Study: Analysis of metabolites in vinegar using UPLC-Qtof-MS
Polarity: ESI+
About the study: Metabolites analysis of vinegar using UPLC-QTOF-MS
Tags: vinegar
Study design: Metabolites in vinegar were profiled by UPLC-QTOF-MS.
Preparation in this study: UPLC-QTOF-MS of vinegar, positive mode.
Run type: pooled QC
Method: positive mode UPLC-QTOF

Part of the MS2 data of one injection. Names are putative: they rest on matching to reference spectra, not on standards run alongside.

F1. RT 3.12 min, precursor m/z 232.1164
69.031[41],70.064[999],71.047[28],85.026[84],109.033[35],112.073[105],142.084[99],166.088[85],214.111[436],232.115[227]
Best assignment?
Ion formula C10H18NO5+; adduct and structure open.
Peaks:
  69.031 C4H5O+
  70.064 C4H8N+
  142.084 C7H12NO2+ (C3H6O3 lost)
  232.115 C10H18NO5+ (precursor)

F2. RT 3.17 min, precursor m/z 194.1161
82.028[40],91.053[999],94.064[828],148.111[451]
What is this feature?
Ion C11H16NO2+, likely [M+H]+ of C11H15NO2; structure open.
Peaks:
  91.053 C7H7+
  94.064 C6H8N+
  148.111 C10H14N+ (CH2O2 lost)
Ranked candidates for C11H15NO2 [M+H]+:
  2-amino-5-phenylpentanoic acid, NC(CCCc1ccccc1)C(=O)O: 0.06
  methyl 2-(benzylamino)propanoate, COC(=O)C(C)NCc1ccccc1: 0.03
  2-(3-phenylpropylamino)acetic acid, O=C(O)CNCCCc1ccccc1 (in silico): 0.03
  not listed: 0.88

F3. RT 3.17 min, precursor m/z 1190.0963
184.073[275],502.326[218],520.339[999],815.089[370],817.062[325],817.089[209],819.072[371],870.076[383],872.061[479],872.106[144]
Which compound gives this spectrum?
Not annotated.

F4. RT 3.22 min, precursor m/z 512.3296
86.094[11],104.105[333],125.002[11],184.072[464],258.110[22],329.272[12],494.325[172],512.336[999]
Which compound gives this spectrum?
Ion formula C24H51NO8P+; adduct and structure open. Class: Glycerophospholipids.
Peaks:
  104.105 C5H14NO+
  184.072 C5H15NO4P+
  494.325 C24H49NO7P+ (H2O lost)
  512.336 C24H51NO8P+ (precursor)

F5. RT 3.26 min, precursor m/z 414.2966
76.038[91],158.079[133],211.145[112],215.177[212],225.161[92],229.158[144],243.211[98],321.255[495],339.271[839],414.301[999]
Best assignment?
Ion formula C26H40NO3+; adduct and structure open. Class: Steroids and steroid derivatives.
Peaks:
  76.038 C2H6NO2+
  158.079 C7H12NO3+
  211.145 C16H19+
  215.177 C16H23+
  225.161 C17H21+
  229.158 C16H21O+
  243.211 C18H27+
  321.255 C24H33+ (C2H7NO3 lost)
  414.301 C26H40NO3+ (precursor)

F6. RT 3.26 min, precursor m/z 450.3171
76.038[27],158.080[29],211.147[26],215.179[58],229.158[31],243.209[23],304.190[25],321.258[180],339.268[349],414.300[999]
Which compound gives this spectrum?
Glycoursodeoxycholic acid, CC(CCC(=O)NCC(=O)O)C1CCC2C3C(O)CC4CC(O)CCC4(C)C3CCC12C or a close isomer (C26H43NO5, [M+H]+). Class: Steroids and steroid derivatives.
Peaks:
  215.179 C16H23+
  339.268 C24H35O+
  414.300 C26H40NO3+ (2 H2O lost)
Ranked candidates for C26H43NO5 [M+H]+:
  glycodeoxycholic acid, CC(CCC(=O)NCC(=O)O)C1CCC2C3CCC4CC(O)CCC4(C)C3CC(O)C12C: 0.30
  Glycoursodeoxycholic acid, CC(CCC(=O)NCC(=O)O)C1CCC2C3C(O)CC4CC(O)CCC4(C)C3CCC12C: 0.11
  not listed: 0.59

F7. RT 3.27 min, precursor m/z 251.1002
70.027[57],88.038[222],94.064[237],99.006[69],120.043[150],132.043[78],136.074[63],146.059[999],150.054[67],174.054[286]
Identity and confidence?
[M+H]+ of C12H14N2O4; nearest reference CC(=O)NC(CC(=O)c1ccccc1N)C(=O)O, or a close isomer.
Peaks:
  70.027 C3H4NO+
  88.038 C3H6NO2+
  94.064 C6H8N+
  99.006 C4H3O3+
  120.043 C7H6NO+
  132.043 C8H6NO+
  136.074 C8H10NO+
  146.059 C9H8NO+
  150.054 C8H8NO2+
  174.054 C10H8NO2+ (C2H7NO2 lost)

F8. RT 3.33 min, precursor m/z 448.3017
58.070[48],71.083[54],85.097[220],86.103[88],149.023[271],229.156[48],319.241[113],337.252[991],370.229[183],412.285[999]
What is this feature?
Ion formula C26H42NO5+; adduct and structure open.
Peaks:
  149.023 C8H5O3+
  229.156 C16H21O+
  319.241 C24H31+
  337.252 C24H33O+
  412.285 C26H38NO3+ (2 H2O lost)
Ranked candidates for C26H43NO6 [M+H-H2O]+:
  glycocholic acid, CC(CCC(=O)NCC(=O)O)C1CCC2C3C(O)CC4CC(O)CCC4(C)C3CC(O)C12C: 0.20
  not listed: 0.80

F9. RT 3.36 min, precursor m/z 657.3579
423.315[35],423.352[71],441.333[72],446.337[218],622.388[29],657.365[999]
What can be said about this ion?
Not annotated.

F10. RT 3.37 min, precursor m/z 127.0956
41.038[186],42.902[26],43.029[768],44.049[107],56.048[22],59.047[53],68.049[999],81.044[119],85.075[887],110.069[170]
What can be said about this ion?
Ion C5H11N4+, likely [M+H]+ of C5H10N4; structure open. Class: Organonitrogen compounds.
Peaks:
  41.038 C3H5+ (C2H6N4 lost)
  44.049 C2H6N+ (C3H5N3 lost)
  68.049 C4H6N+ (CH5N3 lost)
  81.044 C4H5N2+ (CH6N2 lost)
  85.075 C4H9N2+ (CH2N2 lost)
  110.069 C5H8N3+ (NH3 lost)
Ranked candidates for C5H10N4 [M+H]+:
  2-(3-cyanopropyl)guanidine, N#CCCCN=C(N)N: 0.31
  CC1CC=NN1C(=N)N (in silico): 0.03
  not listed: 0.66

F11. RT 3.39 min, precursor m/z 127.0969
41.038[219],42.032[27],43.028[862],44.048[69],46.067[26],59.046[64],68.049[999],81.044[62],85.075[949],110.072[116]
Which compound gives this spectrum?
Ion C5H11N4+, likely [M+H]+ of C5H10N4; structure open. Class: Organonitrogen compounds.
Peaks:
  41.038 C3H5+ (C2H6N4 lost)
  44.048 C2H6N+ (C3H5N3 lost)
  68.049 C4H6N+ (CH5N3 lost)
  81.044 C4H5N2+ (CH6N2 lost)
  85.075 C4H9N2+ (CH2N2 lost)
  110.072 C5H8N3+ (NH3 lost)
Ranked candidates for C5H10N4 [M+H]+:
  2-(3-cyanopropyl)guanidine, N#CCCCN=C(N)N: 0.31
  CC1CC=NN1C(=N)N (in silico): 0.03
  not listed: 0.66

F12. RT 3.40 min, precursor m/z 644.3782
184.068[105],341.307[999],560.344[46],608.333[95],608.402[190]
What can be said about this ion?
Not annotated.

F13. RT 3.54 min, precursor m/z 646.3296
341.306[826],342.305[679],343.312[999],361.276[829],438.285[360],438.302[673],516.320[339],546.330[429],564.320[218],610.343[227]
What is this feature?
No confident match or formula.

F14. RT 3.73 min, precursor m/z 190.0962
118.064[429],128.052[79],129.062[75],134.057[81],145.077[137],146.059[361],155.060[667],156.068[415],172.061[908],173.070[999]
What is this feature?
Ion C10H12N3O+, likely [M+H]+ of C10H11N3O; structure open.
Peaks:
  118.064 C8H8N+ (C2H4N2O lost)
  146.059 C9H8NO+ (CH4N2 lost)
  155.060 C10H7N2+ (H2O + NH3 lost)
  173.070 C10H9N2O+ (NH3 lost)

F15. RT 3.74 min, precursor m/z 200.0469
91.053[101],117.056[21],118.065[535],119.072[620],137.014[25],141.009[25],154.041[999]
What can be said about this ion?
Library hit: Fenclonine; C9H10ClNO2; [M+H]+; NC(Cc1ccc(Cl)cc1)C(=O)O. Class: Carboxylic acids and derivatives.
Peaks:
  91.053 C7H7+ benzyl/tropylium
  118.065 C8H8N+ (CH3ClO2 lost)
  137.014 C8H6Cl+ (CH5NO2 lost)
  141.009 C7H6ClO+ (C2H5NO lost)
  154.041 C8H9ClN+ (CH2O2 lost)

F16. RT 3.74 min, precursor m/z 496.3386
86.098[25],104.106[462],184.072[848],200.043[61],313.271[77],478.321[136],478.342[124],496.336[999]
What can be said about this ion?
Fragments are those of a lysophosphatidylcholine. Mass fits LPC 16:0, C24H50NO7P, as [M+H]+.
Peaks:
  104.106 C5H14NO+
  184.072 C5H15NO4P+
  313.271 C19H37O3+
  478.321 C24H49NO6P+ (H2O lost)
  496.336 C24H51NO7P+ (precursor)

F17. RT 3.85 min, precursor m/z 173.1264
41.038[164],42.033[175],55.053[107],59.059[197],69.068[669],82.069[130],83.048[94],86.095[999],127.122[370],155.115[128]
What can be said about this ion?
Ion formula C8H17N2O2+; adduct and structure open. Class: Carboxylic acids and derivatives.
Peaks:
  41.038 C3H5+
  42.033 C2H4N+
  55.053 C4H7+
  59.059 C2H7N2+
  69.068 C5H9+
  83.048 C5H7O+ (C3H10N2O lost)
  86.095 C5H12N+ (C3H5NO2 lost)
  127.122 C7H15N2+ (CH2O2 lost)

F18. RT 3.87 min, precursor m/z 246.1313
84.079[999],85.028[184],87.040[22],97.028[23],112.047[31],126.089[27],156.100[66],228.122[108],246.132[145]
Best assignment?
Ion formula C11H20NO5+; adduct and structure open.
Peaks:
  84.079 C5H10N+
  85.028 C4H5O2+
  156.100 C8H14NO2+ (C3H6O3 lost)
  228.122 C11H18NO4+ (H2O lost)
  246.132 C11H20NO5+ (precursor)

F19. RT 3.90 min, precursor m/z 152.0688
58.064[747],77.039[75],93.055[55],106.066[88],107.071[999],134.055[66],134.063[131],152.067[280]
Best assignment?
Ion C8H10NO2+, likely [M+H]+ of C8H9NO2; structure open.
Peaks:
  77.039 C6H5+ (C2H5NO2 lost)
  106.066 C7H8N+ (CH2O2 lost)
Ranked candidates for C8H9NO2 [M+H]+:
  2-(6-methyl-3-pyridinyl)acetic acid, Cc1ccc(CC(=O)O)cn1: 0.43
  2-(5-methyl-3-pyridinyl)acetic acid, Cc1cncc(CC(=O)O)c1: 0.03
  not listed: 0.54

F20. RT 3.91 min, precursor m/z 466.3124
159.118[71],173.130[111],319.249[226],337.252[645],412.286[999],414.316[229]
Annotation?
Ion formula C26H44NO6+; adduct and structure open. Class: Steroids and steroid derivatives.
Peaks:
  173.130 C13H17+
  412.286 C26H38NO3+ (3 H2O lost)

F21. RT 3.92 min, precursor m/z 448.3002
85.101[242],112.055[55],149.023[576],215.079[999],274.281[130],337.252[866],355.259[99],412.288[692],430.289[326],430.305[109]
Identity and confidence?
Ion formula C26H42NO5+; adduct and structure open. Class: Steroids and steroid derivatives.
Peaks:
  85.101 C6H13+
  149.023 C8H5O3+
  337.252 C24H33O+
  355.259 C24H35O2+ (C2H7NO3 lost)
  430.289 C26H40NO4+ (H2O lost)
Ranked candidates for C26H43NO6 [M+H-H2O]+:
  glycocholic acid, CC(CCC(=O)NCC(=O)O)C1CCC2C3C(O)CC4CC(O)CCC4(C)C3CC(O)C12C: 0.09
  CC(CCC(=O)NCC(=O)O)C1CCC2C3CC(O)C4CC(O)CCC4(C)C3CC(O)C12C: 0.04
  not listed: 0.87

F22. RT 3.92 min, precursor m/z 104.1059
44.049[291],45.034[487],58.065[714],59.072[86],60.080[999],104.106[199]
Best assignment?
Level 2: Choline | C5H14NO | [M]+ | C[N+](C)(C)CCO.
Peaks:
  44.049 C2H6N+ (C3H8O lost)
  45.034 C2H5O+ (C3H9N lost)
  58.065 C3H8N+ dimethyliminium
  60.080 C3H10N+ protonated trimethylamine
  104.106 C5H14NO+ (precursor)

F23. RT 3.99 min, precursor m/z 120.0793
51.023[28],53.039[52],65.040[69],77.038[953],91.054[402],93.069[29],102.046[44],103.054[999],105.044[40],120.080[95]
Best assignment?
Ion formula C8H10N+; adduct and structure open.
Peaks:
  53.039 C4H5+ (C4H5N lost)
  65.040 C5H5+ (C3H5N lost)
  77.038 C6H5+ (C2H5N lost)
  91.054 C7H7+ (CH3N lost)
  103.054 C8H7+ (NH3 lost)
  120.080 C8H10N+ (precursor)

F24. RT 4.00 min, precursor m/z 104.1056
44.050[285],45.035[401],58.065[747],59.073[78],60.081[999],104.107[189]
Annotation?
[M]+, C5H14NO, C[N+](C)(C)CCO, Choline [level 2].
Peaks:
  44.050 C2H6N+ (C3H8O lost)
  58.065 C3H8N+ dimethyliminium
  60.081 C3H10N+ protonated trimethylamine
  104.107 C5H14NO+ (precursor)

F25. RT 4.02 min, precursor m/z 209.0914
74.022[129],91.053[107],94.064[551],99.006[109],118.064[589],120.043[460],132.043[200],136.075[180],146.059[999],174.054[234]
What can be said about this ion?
Putatively Kynurenine (C10H12N2O3, [M+H]+): Nc1ccccc1C(=O)CC(N)C(=O)O.
Peaks:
  74.022 C2H4NO2+
  91.053 C7H7+
  94.064 C6H8N+ (*c1ccccc1N)
  99.006 C4H3O3+
  118.064 C8H8N+ (C2H5NO3 lost)
  120.043 C7H6NO+ (*C(=O)c1ccccc1N)
  132.043 C8H6NO+ (C2H7NO2 lost)
  136.075 C8H10NO+ (*CC(=O)c1ccccc1N)
  146.059 C9H8NO+ (CH5NO2 lost)
  174.054 C10H8NO2+ (H2O + NH3 lost)

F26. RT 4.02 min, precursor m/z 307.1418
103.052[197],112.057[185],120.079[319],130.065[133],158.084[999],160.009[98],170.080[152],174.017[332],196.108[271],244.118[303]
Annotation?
No annotation.

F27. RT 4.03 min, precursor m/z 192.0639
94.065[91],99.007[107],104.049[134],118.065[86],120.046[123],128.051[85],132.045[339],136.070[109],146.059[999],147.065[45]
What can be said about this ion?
Ion C10H10NO3+, likely [M+H]+ of C10H9NO3; structure open.
Peaks:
  94.065 C6H8N+ (C4H2O3 lost)
  99.007 C4H3O3+ (C6H7N lost)
  104.049 C7H6N+ (C3H4O3 lost)
  118.065 C8H8N+ (C2H2O3 lost)
  132.045 C8H6NO+ (C2H4O2 lost)
  146.059 C9H8NO+ (CH2O2 lost)

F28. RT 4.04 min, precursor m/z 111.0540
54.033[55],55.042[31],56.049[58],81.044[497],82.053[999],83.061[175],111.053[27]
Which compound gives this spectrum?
Ion C5H7N2O+, likely [M+H]+ of C5H6N2O; structure open.
Peaks:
  54.033 C3H4N+ (C2H3NO lost)
  56.049 C3H6N+ (C2HNO lost)
  81.044 C4H5N2+ (CH2O lost)
  83.061 C4H7N2+ (CO lost)
  111.053 C5H7N2O+ (precursor)
Ranked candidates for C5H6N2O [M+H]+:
  Imidazole-4-acetaldehyde, O=CCc1c[nH]cn1: 0.49
  not listed: 0.51

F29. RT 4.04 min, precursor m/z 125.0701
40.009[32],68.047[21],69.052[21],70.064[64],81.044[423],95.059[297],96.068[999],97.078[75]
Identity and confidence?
Ion C6H9N2O+, likely [M+H]+ of C6H8N2O; structure open. Class: Azoles.
Peaks:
  70.064 C4H8N+ (C2HNO lost)
  81.044 C4H5N2+ (C2H4O lost)
  95.059 C5H7N2+ (CH2O lost)
Ranked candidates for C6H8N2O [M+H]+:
  2-(3-methylimidazol-4-yl)acetaldehyde, Cn1cncc1CC=O: 0.22
  Cn1cnc(CC=O)c1: 0.19
  4-methylpyrazine-1-carbaldehyde, CN1C=CN(C=O)C=C1: 0.03
  not listed: 0.56

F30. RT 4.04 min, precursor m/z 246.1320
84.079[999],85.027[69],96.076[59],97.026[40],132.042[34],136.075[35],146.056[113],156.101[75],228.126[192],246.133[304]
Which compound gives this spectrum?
Ion formula C11H20NO5+; adduct and structure open.
Peaks:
  84.079 C5H10N+
  85.027 C4H5O2+
  97.026 C5H5O2+
  156.101 C8H14NO2+ (C3H6O3 lost)
  246.133 C11H20NO5+ (precursor)
